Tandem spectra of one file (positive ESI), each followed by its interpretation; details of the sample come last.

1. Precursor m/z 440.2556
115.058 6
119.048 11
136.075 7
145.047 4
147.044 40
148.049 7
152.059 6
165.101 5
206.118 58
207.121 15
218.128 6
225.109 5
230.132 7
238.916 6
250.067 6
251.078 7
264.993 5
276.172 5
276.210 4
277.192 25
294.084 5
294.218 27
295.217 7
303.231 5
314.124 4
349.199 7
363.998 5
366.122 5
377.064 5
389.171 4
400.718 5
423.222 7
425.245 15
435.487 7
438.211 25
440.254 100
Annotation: C25H34N3O4+; most likely C25H33N3O4 as [M+H]+. No structure assigned. Confidence 0.97. Retention 170 s.
Candidates for C25H33N3O4 [M+H]+, with the chance of each: 0.12 O=C(C=Cc1ccc(O)cc1)NCCCCNCCCNC(=O)CCc1ccc(O)cc1 (in silico) | 0.04 NCCCCN(CCCNC(=O)CCc1ccc(O)cc1)C(=O)C=Cc1ccc(O)cc1 (in silico) | 0.84 not listed
Peak formulas, by exact mass: 119.048 C6H5N3+• | 147.044 C9H7O2+ | 206.118 C12H16NO2+ | 218.128 C12H16N3O+ | 230.132 C15H18O2+• | 276.172 C15H22N3O2+ | 277.192 C16H25N2O2+ | 294.218 C16H28N3O2+ | 295.217 C20H27N2+ | 349.199 C18H27N3O4+• | 440.254 C25H34N3O4+ (precursor)

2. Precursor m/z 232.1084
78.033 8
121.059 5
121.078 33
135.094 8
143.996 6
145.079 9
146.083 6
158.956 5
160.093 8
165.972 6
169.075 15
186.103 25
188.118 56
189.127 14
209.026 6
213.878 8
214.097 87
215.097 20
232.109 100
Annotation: C12H14N3O2+; most likely C12H13N3O2 as [M+H]+. No structure assigned. Confidence 0.94. Retention 179 s.
Peak formulas, by exact mass: 186.103 C11H12N3+ (loss of CH2O2) | 188.118 C11H14N3+ (loss of CO2) | 214.097 C12H12N3O+ (loss of H2O) | 232.109 C12H14N3O2+ (precursor)

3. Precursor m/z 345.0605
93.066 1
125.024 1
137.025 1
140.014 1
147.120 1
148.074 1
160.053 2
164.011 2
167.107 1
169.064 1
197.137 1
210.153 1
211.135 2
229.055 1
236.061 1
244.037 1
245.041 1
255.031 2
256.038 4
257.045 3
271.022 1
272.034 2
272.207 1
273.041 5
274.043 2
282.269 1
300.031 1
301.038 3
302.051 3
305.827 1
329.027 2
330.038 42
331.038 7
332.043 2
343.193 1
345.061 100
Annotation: C17H13O8+; most likely C17H12O8 as [M+H]+. No structure assigned. Confidence 0.93. Retention 253 s.
Candidates for C17H12O8 [M+H]+, with the chance of each: 0.48 5,3',4'-Trihydroxy-3-methoxy-6,7-methylenedioxyflavone, COc1c(-c2ccc(O)c(O)c2)oc2cc3c(c(O)c2c1=O)OCO3 | 0.06 Wharangin, COc1c(-c2ccc(O)c(O)c2)oc2c3c(cc(O)c2c1=O)OCO3 | 0.46 not listed
Peak formulas, by exact mass: 257.045 C14H9O5+ (loss of C3H4O3) | 273.041 C14H9O6+ (loss of C3H4O2) | 330.038 C16H10O8+• | 345.061 C17H13O8+ (precursor)

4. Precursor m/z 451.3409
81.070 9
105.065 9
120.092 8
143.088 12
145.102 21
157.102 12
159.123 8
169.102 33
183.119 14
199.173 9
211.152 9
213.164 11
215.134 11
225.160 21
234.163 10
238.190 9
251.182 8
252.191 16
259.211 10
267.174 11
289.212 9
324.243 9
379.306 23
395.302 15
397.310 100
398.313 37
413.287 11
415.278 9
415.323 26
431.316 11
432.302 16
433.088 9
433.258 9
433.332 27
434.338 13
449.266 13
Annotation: Composition C27H47O5+; not identified further. Confidence 0.95. Retention 266 s.
Peak formulas, by exact mass: 81.070 C6H9+ | 145.102 C11H13+ | 157.102 C12H13+ | 169.102 C13H13+ | 213.164 C16H21+ | 234.163 C15H22O2+• | 397.310 C27H41O2+ (loss of 3 H2O) | 415.323 C27H43O3+ (loss of 2 H2O) | 433.332 C27H45O4+ (loss of H2O) | 434.338 C27H46O4+•

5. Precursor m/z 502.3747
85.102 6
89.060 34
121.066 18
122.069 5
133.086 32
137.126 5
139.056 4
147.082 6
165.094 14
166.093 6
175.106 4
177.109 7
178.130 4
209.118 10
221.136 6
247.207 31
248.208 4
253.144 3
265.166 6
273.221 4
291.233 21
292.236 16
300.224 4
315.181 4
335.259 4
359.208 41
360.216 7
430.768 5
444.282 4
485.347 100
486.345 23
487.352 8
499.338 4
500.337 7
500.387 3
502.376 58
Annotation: Composition C27H52NO7+; not identified further. Class: Benzene and substituted derivatives. Confidence 0.90. Retention 385 s.
Peak formulas, by exact mass: 85.102 C6H13+ | 147.082 C10H11O+ | 209.118 C12H17O3+ | 247.207 C17H27O+ | 265.166 C12H25O6+ | 315.181 C16H27O6+ | 359.208 C18H31O7+ | 485.347 C27H49O7+ (loss of NH3) | 486.345 C26H48NO7+ (loss of CH4) | 502.376 C27H52NO7+ (precursor)

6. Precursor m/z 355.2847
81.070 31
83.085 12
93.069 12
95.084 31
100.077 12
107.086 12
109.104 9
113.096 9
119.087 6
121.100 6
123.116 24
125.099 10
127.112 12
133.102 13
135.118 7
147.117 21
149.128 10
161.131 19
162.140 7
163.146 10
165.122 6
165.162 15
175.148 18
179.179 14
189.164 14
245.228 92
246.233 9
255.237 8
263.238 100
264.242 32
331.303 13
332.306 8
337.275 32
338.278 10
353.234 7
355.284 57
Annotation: C21H39O4+; most likely C21H38O4 as [M+H]+. No structure assigned. Class: Fatty Acyls. Confidence 0.95. Retention 412 s.
Peak formulas, by exact mass: 81.070 C6H9+ | 83.085 C6H11+ | 107.086 C8H11+ | 113.096 C7H13O+ | 119.087 C9H11+ | 123.116 C9H15+ | 127.112 C8H15O+ | 133.102 C10H13+ | 135.118 C10H15+ | 147.117 C11H15+ | 175.148 C13H19+ | 179.179 C13H23+ | 189.164 C14H21+ | 245.228 C18H29+ | 263.238 C18H31O+ (loss of C3H8O3) | 337.275 C21H37O3+ (loss of H2O) | 355.284 C21H39O4+ (precursor)

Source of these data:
Organism or sample type: Homo sapiens
Acquired on: maXis impact HD
This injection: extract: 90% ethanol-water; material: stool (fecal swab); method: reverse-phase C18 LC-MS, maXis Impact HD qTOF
Data set: American Gut Phase 1 - Metabolomics
Tags: human, stool, fecal, metabolome
